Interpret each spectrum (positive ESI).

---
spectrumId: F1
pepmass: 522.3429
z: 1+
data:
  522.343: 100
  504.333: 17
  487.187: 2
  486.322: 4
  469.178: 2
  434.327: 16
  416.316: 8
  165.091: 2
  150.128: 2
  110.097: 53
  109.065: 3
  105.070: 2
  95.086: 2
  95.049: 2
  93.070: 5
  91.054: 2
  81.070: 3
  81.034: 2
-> Ion formula C29H48NO7+; adduct and structure open. Observed at 6.5 min.
Annotated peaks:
- 522.343 = C29H48NO7+ (precursor)
- 504.333 = C29H46NO6+
- 486.322 = C29H44NO5+
- 434.327 = C26H44NO4+
- 416.316 = C26H42NO3+
- 110.097 = C7H12N+
- 109.065 = C7H9O+
- 105.070 = C8H9+
- 95.086 = C7H11+
- 95.049 = C6H7O+
- 93.070 = C7H9+
- 91.054 = C7H7+
- 81.070 = C6H9+

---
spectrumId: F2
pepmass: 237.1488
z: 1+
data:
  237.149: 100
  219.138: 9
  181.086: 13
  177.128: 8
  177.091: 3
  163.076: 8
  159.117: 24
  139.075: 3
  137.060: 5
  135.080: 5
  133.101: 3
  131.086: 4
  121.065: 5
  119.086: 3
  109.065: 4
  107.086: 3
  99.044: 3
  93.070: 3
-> Likely formula C14H20O3 ([M+H]+, ion C14H21O3+). Observed at 6.5 min.
Annotated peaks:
- 237.149 = C14H21O3+ (precursor)
- 219.138 = C14H19O2+
- 181.086 = C10H13O3+
- 177.128 = C12H17O+
- 177.091 = C11H13O2+
- 163.076 = C10H11O2+
- 159.117 = C12H15+
- 139.075 = C8H11O2+
- 137.060 = C8H9O2+
- 135.080 = C9H11O+
- 133.101 = C10H13+
- 131.086 = C10H11+
- 121.065 = C8H9O+
- 119.086 = C9H11+
- 109.065 = C7H9O+
- 107.086 = C8H11+
- 99.044 = C5H7O2+
- 93.070 = C7H9+

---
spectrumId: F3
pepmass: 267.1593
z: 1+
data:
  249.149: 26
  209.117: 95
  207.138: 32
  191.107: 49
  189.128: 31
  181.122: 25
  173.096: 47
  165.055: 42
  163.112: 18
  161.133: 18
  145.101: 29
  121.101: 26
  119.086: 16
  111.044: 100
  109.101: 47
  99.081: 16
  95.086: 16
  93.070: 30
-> Ion formula C15H23O4+; adduct and structure open. Observed at 6.5 min.
Annotated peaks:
- 249.149 = C15H21O3+
- 209.117 = C12H17O3+
- 207.138 = C13H19O2+
- 191.107 = C12H15O2+
- 189.128 = C13H17O+
- 181.122 = C11H17O2+
- 173.096 = C12H13O+
- 165.055 = C9H9O3+
- 163.112 = C11H15O+
- 161.133 = C12H17+
- 145.101 = C11H13+
- 121.101 = C9H13+
- 119.086 = C9H11+
- 111.044 = C6H7O2+
- 109.101 = C8H13+
- 99.081 = C6H11O+
- 95.086 = C7H11+
- 93.070 = C7H9+

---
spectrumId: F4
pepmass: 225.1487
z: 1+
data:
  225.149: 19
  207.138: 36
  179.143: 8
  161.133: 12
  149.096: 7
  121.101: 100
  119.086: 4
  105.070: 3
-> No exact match. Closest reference: 2-Methyl-3-methoxy-4-phenylbutyric acid, COC(Cc1ccccc1)C(C)C(=O)O ([M+H]+ 209.1172), shifted by +16.0313 (+CH4). Ion C13H21O3+, neutral C13H20O3. Treat the relationship as a lead only. Observed at 6.5 min.
Annotated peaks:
- 225.149 = C13H21O3+ (precursor)
- 207.138 = C13H19O2+
- 179.143 = C12H19O+
- 161.133 = C12H17+
- 149.096 = C10H13O+
- 121.101 = C9H13+
- 119.086 = C9H11+
- 105.070 = C8H9+

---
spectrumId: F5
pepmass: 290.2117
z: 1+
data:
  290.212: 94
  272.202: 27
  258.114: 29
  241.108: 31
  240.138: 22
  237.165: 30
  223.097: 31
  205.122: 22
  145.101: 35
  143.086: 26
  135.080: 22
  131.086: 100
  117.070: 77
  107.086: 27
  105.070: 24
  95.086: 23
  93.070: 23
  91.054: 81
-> Ion formula C18H28NO2+; adduct and structure open. Observed at 6.5 min.
Annotated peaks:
- 290.212 = C18H28NO2+ (precursor)
- 272.202 = C18H26NO+
- 205.122 = C13H17O2+
- 145.101 = C11H13+
- 143.086 = C11H11+
- 135.080 = C9H11O+
- 131.086 = C10H11+
- 117.070 = C9H9+
- 107.086 = C8H11+
- 105.070 = C8H9+
- 95.086 = C7H11+
- 93.070 = C7H9+
- 91.054 = C7H7+

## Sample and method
Source given for the study: Ocean Environmental Samples
MS platform: Q Exactive
Study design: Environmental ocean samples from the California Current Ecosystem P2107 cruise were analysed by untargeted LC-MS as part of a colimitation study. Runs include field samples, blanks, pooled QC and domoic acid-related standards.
Sample metadata: method: Q Exactive
Project: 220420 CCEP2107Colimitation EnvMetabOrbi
